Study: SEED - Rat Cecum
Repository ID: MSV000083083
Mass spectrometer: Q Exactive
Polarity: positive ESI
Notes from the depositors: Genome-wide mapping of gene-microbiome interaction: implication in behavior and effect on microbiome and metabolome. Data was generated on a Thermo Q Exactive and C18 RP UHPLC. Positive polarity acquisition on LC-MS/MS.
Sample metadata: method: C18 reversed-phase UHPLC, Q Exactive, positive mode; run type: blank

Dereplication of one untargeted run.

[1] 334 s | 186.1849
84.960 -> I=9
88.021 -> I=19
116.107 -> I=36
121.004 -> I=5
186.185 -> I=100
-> Ion C11H24NO+, likely [M+H]+ of C11H23NO; structure open.
Candidates for C11H23NO [M+H]+, with the chance of each: 12% 3-methyl-N-(2-methylbutyl)pentanamide, CCC(C)CNC(=O)CC(C)CC; 11% CCC(C)CNC(=O)C(C)C(C)C (in silico); 5% 4-methyl-N-(2-methylbutyl)pentanamide, CCC(C)CNC(=O)CCC(C)C; 5% N-pentylhexanamide, CCCCCNC(=O)CCCCC; 5% N-[(2S)-2-methylbutyl]hexanamide, CCCCCC(=O)NCC(C)CC; 62% none of these
Fragment ions: 116.107 = C6H14NO+ (loss of C5H10); 186.185 = C11H24NO+ precursor

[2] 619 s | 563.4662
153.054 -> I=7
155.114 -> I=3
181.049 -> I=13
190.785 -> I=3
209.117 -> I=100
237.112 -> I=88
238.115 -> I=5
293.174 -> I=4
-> The ion is C35H63O5+.
Fragment ions: 153.054 = C8H9O3+; 181.049 = C9H9O4+; 209.117 = C12H17O3+; 237.112 = C13H17O4+; 293.174 = C17H25O4+

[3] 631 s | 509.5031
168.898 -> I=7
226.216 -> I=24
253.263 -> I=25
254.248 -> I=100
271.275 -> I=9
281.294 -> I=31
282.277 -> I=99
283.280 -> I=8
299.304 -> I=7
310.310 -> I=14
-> Ion C32H65N2O2+, likely [M+H]+ of C32H64N2O2; structure open.
Candidates for C32H64N2O2 [M+H]+, with the chance of each: 50% N-[2-(tetradecanoylamino)ethyl]hexadecanamide, CCCCCCCCCCCCCCCC(=O)NCCNC(=O)CCCCCCCCCCCCC; 50% none of these
Fragment ions: 226.216 = C14H28NO+; 253.263 = C16H33N2+; 254.248 = C16H32NO+; 271.275 = C16H35N2O+; 281.294 = C18H37N2+; 310.310 = C20H40NO+

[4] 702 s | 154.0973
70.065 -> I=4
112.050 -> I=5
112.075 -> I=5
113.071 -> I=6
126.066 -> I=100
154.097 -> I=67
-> The ion is C7H12N3O+.
Fragment ions: 70.065 = C4H8N+ (loss of C3H4N2O); 112.050 = C4H6N3O+ (loss of C3H6); 112.075 = C6H10NO+ (loss of CH2N2); 113.071 = C5H9N2O+ (loss of C2H3N); 126.066 = C5H8N3O+ (loss of C2H4); 154.097 = C7H12N3O+ precursor

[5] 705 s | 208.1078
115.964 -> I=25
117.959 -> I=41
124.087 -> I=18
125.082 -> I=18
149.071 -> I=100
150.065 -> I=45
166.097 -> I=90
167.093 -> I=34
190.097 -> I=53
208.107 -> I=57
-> Ion C10H14N3O2+, likely [M+H]+ of C10H13N3O2; structure open.
Fragment ions: 124.087 = C6H10N3+ (loss of C4H4O2); 149.071 = C8H9N2O+ (loss of C2H5NO); 150.065 = C7H8N3O+ (loss of C3H6O); 166.097 = C8H12N3O+ (loss of C2H2O); 190.097 = C10H12N3O+ (loss of H2O); 208.107 = C10H14N3O2+ precursor
